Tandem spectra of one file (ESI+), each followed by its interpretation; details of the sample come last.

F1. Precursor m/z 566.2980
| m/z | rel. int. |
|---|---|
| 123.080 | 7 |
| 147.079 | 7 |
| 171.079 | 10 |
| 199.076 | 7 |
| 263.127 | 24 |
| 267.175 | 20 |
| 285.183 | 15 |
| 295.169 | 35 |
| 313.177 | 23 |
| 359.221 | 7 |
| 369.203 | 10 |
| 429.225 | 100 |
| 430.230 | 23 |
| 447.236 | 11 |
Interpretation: Ion C29H44NO10+, likely [M+NH4]+ of C29H40O10; structure open. Likely class: Prenol lipids. It comes off at 6.2 min.
Assigned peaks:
- 123.080: C8H11O+
- 147.079: C10H11O+
- 171.079: C12H11O+
- 199.076: C13H11O2+
- 263.127: C15H19O4+
- 267.175: C19H23O+
- 285.183: C19H25O2+
- 295.169: C20H23O2+
- 313.177: C20H25O3+
- 359.221: C22H31O4+
- 369.203: C23H29O4+ (loss of C6H15NO6)
- 429.225: C25H33O6+ (loss of C4H11NO4)
- 447.236: C25H35O7+ (loss of C4H9NO3)

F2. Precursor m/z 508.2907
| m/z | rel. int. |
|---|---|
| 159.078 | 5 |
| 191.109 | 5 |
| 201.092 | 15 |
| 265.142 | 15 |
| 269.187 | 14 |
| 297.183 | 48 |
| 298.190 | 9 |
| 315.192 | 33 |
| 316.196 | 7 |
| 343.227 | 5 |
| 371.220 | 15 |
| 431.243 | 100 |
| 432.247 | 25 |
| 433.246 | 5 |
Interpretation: Ion C27H42NO8+, likely [M+NH4]+ of C27H38O8; structure open. Likely class: Prenol lipids. It comes off at 6.2 min.
Assigned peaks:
- 201.092: C13H13O2+
- 265.142: C15H21O4+
- 269.187: C19H25O+
- 297.183: C20H25O2+
- 315.192: C20H27O3+ (loss of C7H15NO5)
- 343.227: C22H31O3+ (loss of C5H11NO5)
- 371.220: C23H31O4+ (loss of C4H11NO4)
- 431.243: C25H35O6+ (loss of C2H7NO2)

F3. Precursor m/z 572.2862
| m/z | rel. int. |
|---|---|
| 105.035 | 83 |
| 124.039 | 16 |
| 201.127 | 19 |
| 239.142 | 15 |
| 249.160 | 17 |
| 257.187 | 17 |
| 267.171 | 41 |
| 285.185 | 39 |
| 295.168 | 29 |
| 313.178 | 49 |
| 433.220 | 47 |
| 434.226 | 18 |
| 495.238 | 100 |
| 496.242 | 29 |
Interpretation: Ion C31H42NO9+, likely [M+NH4]+ of C31H38O9; structure open. It comes off at 6.2 min.
Assigned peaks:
- 105.035: C7H5O+
- 201.127: C14H17O+
- 239.142: C17H19O+
- 257.187: C18H25O+
- 267.171: C19H23O+
- 285.185: C19H25O2+
- 295.168: C20H23O2+
- 313.178: C20H25O3+
- 433.220: C24H33O7+ (loss of C7H9NO2)
- 495.238: C29H35O7+ (loss of C2H7NO2)

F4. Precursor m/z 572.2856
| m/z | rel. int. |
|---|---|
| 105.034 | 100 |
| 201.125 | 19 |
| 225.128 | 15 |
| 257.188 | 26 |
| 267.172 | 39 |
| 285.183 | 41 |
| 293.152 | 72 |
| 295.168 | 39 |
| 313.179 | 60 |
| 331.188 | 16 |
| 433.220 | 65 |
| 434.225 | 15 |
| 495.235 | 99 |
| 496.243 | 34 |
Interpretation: Ion C31H42NO9+, likely [M+NH4]+ of C31H38O9; structure open. It comes off at 6.2 min.
Assigned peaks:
- 105.034: C7H5O+
- 201.125: C14H17O+
- 225.128: C16H17O+
- 257.188: C18H25O+
- 267.172: C19H23O+
- 285.183: C19H25O2+
- 293.152: C20H21O2+
- 295.168: C20H23O2+
- 313.179: C20H25O3+
- 331.188: C20H27O4+
- 433.220: C24H33O7+ (loss of C7H9NO2)
- 495.235: C29H35O7+ (loss of C2H7NO2)

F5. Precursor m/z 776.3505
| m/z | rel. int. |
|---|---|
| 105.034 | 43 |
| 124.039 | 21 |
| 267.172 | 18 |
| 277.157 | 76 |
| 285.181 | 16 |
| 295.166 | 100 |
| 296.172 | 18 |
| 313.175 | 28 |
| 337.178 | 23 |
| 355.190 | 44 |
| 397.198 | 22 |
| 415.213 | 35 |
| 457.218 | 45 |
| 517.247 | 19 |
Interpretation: The ion is C39H54NO15+. It comes off at 6.2 min.
Assigned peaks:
- 105.034: C7H5O+
- 267.172: C19H23O+
- 277.157: C20H21O+
- 285.181: C19H25O2+
- 295.166: C20H23O2+
- 337.178: C22H25O3+
- 355.190: C22H27O4+
- 457.218: C26H33O7+

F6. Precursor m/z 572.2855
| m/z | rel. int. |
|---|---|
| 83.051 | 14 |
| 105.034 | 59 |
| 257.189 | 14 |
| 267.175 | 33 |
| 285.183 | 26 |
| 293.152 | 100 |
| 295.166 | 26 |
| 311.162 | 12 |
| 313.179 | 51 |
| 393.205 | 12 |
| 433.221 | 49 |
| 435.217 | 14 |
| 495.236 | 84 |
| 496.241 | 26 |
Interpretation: Ion C31H42NO9+, likely [M+NH4]+ of C31H38O9; structure open. It comes off at 6.3 min.
Assigned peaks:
- 105.034: C7H5O+
- 257.189: C18H25O+
- 267.175: C19H23O+
- 285.183: C19H25O2+
- 293.152: C20H21O2+
- 295.166: C20H23O2+
- 311.162: C20H23O3+
- 313.179: C20H25O3+
- 393.205: C25H29O4+ (loss of C6H13NO5)
- 433.221: C24H33O7+ (loss of C7H9NO2)
- 435.217: C27H31O5+ (loss of C4H11NO4)
- 495.236: C29H35O7+ (loss of C2H7NO2)

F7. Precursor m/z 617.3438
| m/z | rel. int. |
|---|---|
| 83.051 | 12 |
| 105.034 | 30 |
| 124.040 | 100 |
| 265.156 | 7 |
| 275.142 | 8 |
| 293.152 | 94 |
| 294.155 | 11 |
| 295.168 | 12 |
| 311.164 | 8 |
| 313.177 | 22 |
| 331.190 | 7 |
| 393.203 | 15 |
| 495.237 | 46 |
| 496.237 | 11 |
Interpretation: Not annotated. It comes off at 6.3 min.

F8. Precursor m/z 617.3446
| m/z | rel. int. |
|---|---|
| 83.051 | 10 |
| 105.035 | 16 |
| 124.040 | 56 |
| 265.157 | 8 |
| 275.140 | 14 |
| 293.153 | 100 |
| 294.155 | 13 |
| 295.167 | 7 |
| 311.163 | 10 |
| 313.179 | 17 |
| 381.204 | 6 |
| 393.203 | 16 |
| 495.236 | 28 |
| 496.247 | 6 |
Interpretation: The ion is C33H49N2O9+. This ion alone may not settle the call. It comes off at 6.3 min.
Assigned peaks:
- 105.035: C7H5O+
- 124.040: C6H6NO2+
- 265.157: C19H21O+
- 293.153: C20H21O2+
- 311.163: C20H23O3+
- 495.236: C24H35N2O9+ (loss of C9H14)

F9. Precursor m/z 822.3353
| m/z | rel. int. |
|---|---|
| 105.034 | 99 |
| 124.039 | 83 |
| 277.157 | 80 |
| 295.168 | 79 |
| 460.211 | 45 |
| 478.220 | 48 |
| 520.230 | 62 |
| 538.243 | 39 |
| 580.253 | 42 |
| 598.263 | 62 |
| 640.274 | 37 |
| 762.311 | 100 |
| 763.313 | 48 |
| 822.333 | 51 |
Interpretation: Ion C43H52NO15+, likely [M+H]+ of C43H51NO15; structure open. It comes off at 6.3 min.
Assigned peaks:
- 105.034: C7H5O+
- 124.039: C6H6NO2+
- 277.157: C20H21O+
- 295.168: C20H23O2+
- 460.211: C28H30NO5+
- 478.220: C28H32NO6+
- 520.230: C30H34NO7+
- 762.311: C41H48NO13+ (loss of C2H4O2)
- 822.333: C43H52NO15+ (precursor)

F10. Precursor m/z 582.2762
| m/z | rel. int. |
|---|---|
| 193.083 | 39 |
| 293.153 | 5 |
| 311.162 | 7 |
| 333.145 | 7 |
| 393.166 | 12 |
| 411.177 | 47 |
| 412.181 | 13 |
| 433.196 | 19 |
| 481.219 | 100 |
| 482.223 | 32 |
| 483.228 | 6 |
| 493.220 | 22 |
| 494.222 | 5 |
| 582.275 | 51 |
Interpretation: No confident match or formula. It comes off at 6.3 min.

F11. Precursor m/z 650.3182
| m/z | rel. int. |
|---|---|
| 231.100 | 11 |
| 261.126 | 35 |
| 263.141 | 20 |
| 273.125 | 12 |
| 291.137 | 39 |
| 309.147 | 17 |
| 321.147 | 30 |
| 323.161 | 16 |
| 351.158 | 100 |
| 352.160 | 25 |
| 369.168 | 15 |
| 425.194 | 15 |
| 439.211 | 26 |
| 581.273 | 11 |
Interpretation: Ion C33H48NO12+, likely [M+NH4]+ of C33H44O12; structure open. It comes off at 6.4 min.
Assigned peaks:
- 231.100: C14H15O3+
- 261.126: C19H17O+
- 263.141: C19H19O+
- 273.125: C20H17O+
- 291.137: C20H19O2+
- 309.147: C20H21O3+
- 321.147: C21H21O3+
- 323.161: C21H23O3+
- 351.158: C22H23O4+
- 369.168: C22H25O5+
- 425.194: C25H29O6+
- 439.211: C26H31O6+

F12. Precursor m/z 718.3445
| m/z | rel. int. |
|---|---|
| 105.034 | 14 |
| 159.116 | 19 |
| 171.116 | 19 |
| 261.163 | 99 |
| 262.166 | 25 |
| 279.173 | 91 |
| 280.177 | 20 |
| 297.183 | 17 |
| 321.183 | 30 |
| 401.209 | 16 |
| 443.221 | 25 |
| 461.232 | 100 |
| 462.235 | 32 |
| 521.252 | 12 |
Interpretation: Ion C37H52NO13+, likely [M+NH4]+ of C37H48O13; structure open. Likely class: Prenol lipids. It comes off at 6.4 min.
Assigned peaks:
- 105.034: C7H5O+
- 159.116: C12H15+
- 171.116: C13H15+
- 261.163: C20H21+
- 279.173: C20H23O+
- 297.183: C20H25O2+
- 321.183: C22H25O2+
- 401.209: C27H29O3+
- 521.252: C31H37O7+ (loss of C6H15NO6)

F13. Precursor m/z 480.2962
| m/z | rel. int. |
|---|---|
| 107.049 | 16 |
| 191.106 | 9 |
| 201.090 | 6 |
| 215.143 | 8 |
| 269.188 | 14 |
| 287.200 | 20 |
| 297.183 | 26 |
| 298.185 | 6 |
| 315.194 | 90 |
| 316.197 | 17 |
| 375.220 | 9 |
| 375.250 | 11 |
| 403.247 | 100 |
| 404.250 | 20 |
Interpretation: Ion C26H42NO7+, likely [M+NH4]+ of C26H38O7; structure open. It comes off at 6.5 min.
Assigned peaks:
- 107.049: C7H7O+
- 191.106: C12H15O2+
- 201.090: C13H13O2+
- 215.143: C15H19O+
- 269.188: C19H25O+
- 287.200: C19H27O2+ (loss of C7H15NO5)
- 315.194: C20H27O3+ (loss of C6H15NO4)
- 375.250: C23H35O4+ (loss of C3H7NO3)
- 403.247: C24H35O5+ (loss of C2H7NO2)

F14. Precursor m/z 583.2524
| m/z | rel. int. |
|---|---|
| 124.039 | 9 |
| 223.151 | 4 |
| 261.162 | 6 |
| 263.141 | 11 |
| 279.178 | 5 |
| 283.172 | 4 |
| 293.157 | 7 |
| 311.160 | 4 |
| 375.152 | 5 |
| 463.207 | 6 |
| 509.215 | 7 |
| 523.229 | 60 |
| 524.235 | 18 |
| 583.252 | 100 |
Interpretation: Ion C30H40NaO10+, likely [M+Na]+ of C30H40O10; structure open. It comes off at 6.6 min.
Assigned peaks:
- 279.178: C13H27O6+
- 283.172: C12H27O7+
- 293.157: C13H25O7+
- 375.152: C22H24NaO4+
- 523.229: C28H36NaO8+ (loss of C2H4O2)
- 583.252: C30H40NaO10+ (precursor)

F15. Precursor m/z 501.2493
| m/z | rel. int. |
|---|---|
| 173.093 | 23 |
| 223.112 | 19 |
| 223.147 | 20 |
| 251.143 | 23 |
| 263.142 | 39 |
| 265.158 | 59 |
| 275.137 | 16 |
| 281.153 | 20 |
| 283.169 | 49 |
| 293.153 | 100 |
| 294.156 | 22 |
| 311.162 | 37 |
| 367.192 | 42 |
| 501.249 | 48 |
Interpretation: The ion is C28H37O8+. It comes off at 6.6 min.
Assigned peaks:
- 223.112: C16H15O+
- 223.147: C17H19+
- 251.143: C18H19O+
- 263.142: C19H19O+
- 265.158: C19H21O+
- 281.153: C19H21O2+
- 283.169: C19H23O2+
- 293.153: C20H21O2+
- 311.162: C20H23O3+ (loss of C8H14O5)
- 367.192: C23H27O4+ (loss of C5H10O4)
- 501.249: C28H37O8+ (precursor)

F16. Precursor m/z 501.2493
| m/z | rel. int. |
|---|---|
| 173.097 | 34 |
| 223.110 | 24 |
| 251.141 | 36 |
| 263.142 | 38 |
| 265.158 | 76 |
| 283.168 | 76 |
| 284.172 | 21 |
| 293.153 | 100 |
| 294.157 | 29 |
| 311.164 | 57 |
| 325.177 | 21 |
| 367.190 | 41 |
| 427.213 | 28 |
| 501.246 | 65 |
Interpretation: The ion is C28H37O8+. It comes off at 6.6 min.
Assigned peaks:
- 173.097: C12H13O+
- 223.110: C16H15O+
- 251.141: C18H19O+
- 263.142: C19H19O+
- 265.158: C19H21O+
- 283.168: C19H23O2+
- 293.153: C20H21O2+
- 311.164: C20H23O3+ (loss of C8H14O5)
- 325.177: C21H25O3+ (loss of C7H12O5)
- 367.190: C23H27O4+ (loss of C5H10O4)
- 427.213: C25H31O6+ (loss of C3H6O2)
- 501.246: C28H37O8+ (precursor)

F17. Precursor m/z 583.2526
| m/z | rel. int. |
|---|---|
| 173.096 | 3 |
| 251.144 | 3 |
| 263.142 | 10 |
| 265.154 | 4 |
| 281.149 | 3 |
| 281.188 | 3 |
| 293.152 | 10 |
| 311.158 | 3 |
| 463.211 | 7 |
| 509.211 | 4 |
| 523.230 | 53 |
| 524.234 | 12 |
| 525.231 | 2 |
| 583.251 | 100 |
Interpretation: Ion C30H40NaO10+, likely [M+Na]+ of C30H40O10; structure open. It comes off at 6.6 min.
Assigned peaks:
- 173.096: C12H13O+
- 251.144: C18H19O+
- 265.154: C17H22NaO+
- 281.149: C17H22NaO2+
- 311.158: C18H24NaO3+
- 523.230: C28H36NaO8+ (loss of C2H4O2)
- 583.251: C30H40NaO10+ (precursor)

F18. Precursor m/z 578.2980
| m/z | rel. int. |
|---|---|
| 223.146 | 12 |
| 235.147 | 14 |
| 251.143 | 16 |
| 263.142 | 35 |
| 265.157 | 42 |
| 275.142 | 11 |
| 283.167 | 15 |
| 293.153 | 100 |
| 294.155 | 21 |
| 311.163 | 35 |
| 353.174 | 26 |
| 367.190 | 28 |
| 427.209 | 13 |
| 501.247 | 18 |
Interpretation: Ion C30H44NO10+, likely [M+NH4]+ of C30H40O10; structure open. It comes off at 6.6 min.
Assigned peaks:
- 223.146: C17H19+
- 235.147: C18H19+
- 251.143: C18H19O+
- 263.142: C19H19O+
- 265.157: C19H21O+
- 275.142: C20H19O+
- 283.167: C19H23O2+
- 293.153: C20H21O2+
- 311.163: C20H23O3+
- 353.174: C22H25O4+
- 367.190: C23H27O4+
- 427.209: C25H31O6+ (loss of C5H13NO4)
- 501.247: C28H37O8+ (loss of C2H7NO2)

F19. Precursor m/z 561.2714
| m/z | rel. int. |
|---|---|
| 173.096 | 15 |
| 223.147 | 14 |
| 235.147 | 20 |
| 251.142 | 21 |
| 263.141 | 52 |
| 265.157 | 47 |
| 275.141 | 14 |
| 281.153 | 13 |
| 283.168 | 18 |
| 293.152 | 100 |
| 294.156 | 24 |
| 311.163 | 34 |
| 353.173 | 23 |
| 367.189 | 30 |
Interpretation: Ion C30H41O10+, likely [M+H]+ of C30H40O10; structure open. It comes off at 6.6 min.
Assigned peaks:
- 173.096: C12H13O+
- 223.147: C17H19+
- 235.147: C18H19+
- 251.142: C18H19O+
- 263.141: C19H19O+
- 265.157: C19H21O+
- 275.141: C20H19O+
- 281.153: C19H21O2+
- 283.168: C19H23O2+
- 293.152: C20H21O2+
- 311.163: C20H23O3+
- 353.173: C22H25O4+
- 367.189: C23H27O4+ (loss of C7H14O6)

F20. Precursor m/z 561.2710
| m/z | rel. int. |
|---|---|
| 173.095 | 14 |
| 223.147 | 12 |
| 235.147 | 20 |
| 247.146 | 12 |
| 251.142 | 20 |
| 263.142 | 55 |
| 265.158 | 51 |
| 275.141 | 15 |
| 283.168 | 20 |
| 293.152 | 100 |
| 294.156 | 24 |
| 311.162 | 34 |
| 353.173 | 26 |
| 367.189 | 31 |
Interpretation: Ion C30H41O10+, likely [M+H]+ of C30H40O10; structure open. It comes off at 6.7 min.
Assigned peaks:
- 173.095: C12H13O+
- 223.147: C17H19+
- 235.147: C18H19+
- 247.146: C19H19+
- 251.142: C18H19O+
- 263.142: C19H19O+
- 265.158: C19H21O+
- 275.141: C20H19O+
- 283.168: C19H23O2+
- 293.152: C20H21O2+
- 311.162: C20H23O3+
- 353.173: C22H25O4+
- 367.189: C23H27O4+ (loss of C7H14O6)

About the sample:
Acquired on: Maxis II q-TOF
Study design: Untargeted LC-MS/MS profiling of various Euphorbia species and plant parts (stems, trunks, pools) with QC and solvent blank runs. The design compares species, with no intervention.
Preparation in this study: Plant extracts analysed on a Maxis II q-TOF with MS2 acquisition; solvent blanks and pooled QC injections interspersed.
Run type: pooled QC
Dataset: Various plant parts
Keywords: Euphorbia, LC-MS
